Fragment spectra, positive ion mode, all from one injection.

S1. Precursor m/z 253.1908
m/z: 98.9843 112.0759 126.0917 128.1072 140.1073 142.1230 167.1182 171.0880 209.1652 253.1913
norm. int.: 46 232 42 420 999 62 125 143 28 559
Composition C14H25N2O2+; not identified further. Confidence 1.00. tR 3.0 min.

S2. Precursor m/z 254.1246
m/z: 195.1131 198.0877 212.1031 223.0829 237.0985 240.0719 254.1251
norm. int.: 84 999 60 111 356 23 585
Ion C10H16N5O3+, likely [M+H]+ of C10H15N5O3; structure open. Confidence 0.88. tR 4.0 min.

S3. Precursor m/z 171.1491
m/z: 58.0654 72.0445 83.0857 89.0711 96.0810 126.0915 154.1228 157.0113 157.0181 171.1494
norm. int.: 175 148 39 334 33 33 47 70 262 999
Ion C9H19N2O+, likely [M+H]+ of C9H18N2O; structure open. Confidence 0.95. tR 2.5 min.

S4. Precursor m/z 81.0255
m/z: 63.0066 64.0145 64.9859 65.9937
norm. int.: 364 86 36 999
Unknown. tR 3.6 min.

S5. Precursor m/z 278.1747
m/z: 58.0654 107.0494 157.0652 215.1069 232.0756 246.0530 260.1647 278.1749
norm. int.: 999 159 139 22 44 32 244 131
Ion C16H24NO3+, likely [M+H]+ of C16H23NO3; structure open. Confidence 0.95. tR 3.4 min.
Structure candidates for C16H23NO3 [M+H]+, most likely first: CN(C)CC(c1ccc(O)cc1)C1(O)CCC(=O)CC1 (in silico) 11%; COc1cccc(C2(O)CCC(=O)CC2CN(C)C)c1 4%; something else 85%

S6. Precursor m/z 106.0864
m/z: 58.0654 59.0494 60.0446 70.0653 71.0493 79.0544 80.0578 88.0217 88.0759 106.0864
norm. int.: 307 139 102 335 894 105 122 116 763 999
Ion C4H12NO2+, likely [M+H]+ of C4H11NO2; structure open. Likely class: Organooxygen compounds. Confidence 0.99. tR 2.5 min.
Structure candidates for C4H11NO2 [M+H]+, most likely first: 2-Amino-2-methyl-1,3-propanediol, CC(N)(CO)CO 45%; Threoninol, CC(O)C(N)CO 3%; something else 52%

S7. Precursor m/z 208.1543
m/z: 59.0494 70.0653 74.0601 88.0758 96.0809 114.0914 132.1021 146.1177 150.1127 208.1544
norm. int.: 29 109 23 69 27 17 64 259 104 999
Composition C9H22NO4+; not identified further. Confidence 1.00. tR 2.5 min.
Structure candidates for C9H22NO4 [M]+, most likely first: tris(2-hydroxyethyl)-(2-hydroxypropyl)azanium, CC(O)C[N+](CCO)(CCO)CCO 19%; something else 81%

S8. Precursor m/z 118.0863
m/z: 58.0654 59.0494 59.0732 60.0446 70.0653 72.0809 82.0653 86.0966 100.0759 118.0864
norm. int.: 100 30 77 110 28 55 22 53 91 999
Composition C5H12NO2+; not identified further. Confidence 0.99. tR 2.5 min.

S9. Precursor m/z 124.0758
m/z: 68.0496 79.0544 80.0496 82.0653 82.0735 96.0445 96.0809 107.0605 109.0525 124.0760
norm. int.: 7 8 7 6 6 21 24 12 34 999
Composition C7H10NO+; not identified further. Confidence 0.99. tR 3.5 min.

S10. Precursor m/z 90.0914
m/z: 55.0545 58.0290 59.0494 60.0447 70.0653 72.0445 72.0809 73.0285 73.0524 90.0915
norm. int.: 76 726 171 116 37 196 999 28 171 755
Composition C4H12NO+; not identified further. This ion alone may not settle the call. Confidence 0.97. tR 2.5 min.

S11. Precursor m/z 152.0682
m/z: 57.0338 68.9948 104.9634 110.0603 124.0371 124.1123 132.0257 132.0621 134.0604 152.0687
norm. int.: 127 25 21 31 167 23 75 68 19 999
Composition C6H11NNaO2+; not identified further. This ion alone may not settle the call. Confidence 0.91. tR 4.1 min.

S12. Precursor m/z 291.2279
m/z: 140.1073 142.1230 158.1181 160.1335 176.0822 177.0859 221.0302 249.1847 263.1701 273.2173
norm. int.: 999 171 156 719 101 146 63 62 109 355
Ion C14H31N2O4+, likely [M+H]+ of C14H30N2O4; structure open. Confidence 0.93. tR 4.3 min.

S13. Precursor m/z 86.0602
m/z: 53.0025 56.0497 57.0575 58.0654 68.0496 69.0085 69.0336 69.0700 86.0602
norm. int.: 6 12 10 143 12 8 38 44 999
Composition C4H8NO+; not identified further. Confidence 1.00. tR 2.6 min.

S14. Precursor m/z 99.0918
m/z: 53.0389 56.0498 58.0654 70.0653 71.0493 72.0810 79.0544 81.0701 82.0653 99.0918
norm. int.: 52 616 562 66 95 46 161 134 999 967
Composition C5H11N2+; not identified further. Confidence 1.00. tR 2.5 min.

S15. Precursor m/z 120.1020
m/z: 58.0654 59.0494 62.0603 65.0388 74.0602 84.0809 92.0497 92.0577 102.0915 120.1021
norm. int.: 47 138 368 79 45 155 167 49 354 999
Ion C5H14NO2+, likely [M+H]+ of C5H13NO2; structure open. Likely class: Organonitrogen compounds. Confidence 0.99. tR 2.5 min.
Structure candidates for C5H13NO2 [M+H]+, most likely first: 2-(2-hydroxyethylamino)propan-1-ol, CC(CO)NCCO 41%; 1-(2-hydroxyethylamino)propan-1-ol, CCC(O)NCCO 3%; something else 56%

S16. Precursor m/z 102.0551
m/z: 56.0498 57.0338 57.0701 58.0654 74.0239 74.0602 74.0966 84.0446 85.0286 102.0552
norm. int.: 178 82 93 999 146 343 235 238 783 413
Ion C4H8NO2+, likely [M+H]+ of C4H7NO2; structure open. Confidence 0.83. tR 3.0 min.
Structure candidates for C4H7NO2 [M+H]+, most likely first: Homoserine lactone, NC1CCOC1=O 13%; 4-aminooxolan-2-one, NC1COC(=O)C1 4%; Acetoacetamide, CC(=O)CC(N)=O 3%; 5-aminooxolan-2-one, NC1CCC(=O)O1 3%; something else 77%

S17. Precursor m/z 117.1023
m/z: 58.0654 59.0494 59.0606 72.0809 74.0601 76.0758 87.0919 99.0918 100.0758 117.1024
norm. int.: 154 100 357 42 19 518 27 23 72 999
Composition C5H13N2O+; not identified further. Confidence 1.00. tR 2.5 min.

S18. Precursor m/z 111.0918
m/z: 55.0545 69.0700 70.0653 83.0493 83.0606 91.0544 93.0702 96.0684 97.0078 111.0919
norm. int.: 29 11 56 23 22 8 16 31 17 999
Composition C6H11N2+; not identified further. Confidence 1.00. tR 3.5 min.

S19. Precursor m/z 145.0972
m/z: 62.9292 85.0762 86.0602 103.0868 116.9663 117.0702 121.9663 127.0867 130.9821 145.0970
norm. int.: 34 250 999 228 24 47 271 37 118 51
Ion C6H13N2O2+, likely [M+H]+ of C6H12N2O2; structure open. Likely class: Carboxylic acids and derivatives. Confidence 0.95. tR 2.5 min.
Structure candidates for C6H12N2O2 [M+H]+, most likely first: N,N'-Diacetylethylenediamine, CC(=O)NCCNC(C)=O 49%; something else 51%

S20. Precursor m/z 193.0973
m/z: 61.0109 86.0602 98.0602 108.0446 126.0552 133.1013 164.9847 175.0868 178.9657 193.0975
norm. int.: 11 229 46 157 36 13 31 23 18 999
Composition C10H13N2O2+; not identified further. Confidence 0.99. tR 4.3 min.

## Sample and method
Instrument: Q Exactive HF
Extract: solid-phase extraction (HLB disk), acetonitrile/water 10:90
Material: river surface water
Setting: river, Luxembourg monitoring
Method: LC-HRMS Q Exactive HF, positive mode
Project: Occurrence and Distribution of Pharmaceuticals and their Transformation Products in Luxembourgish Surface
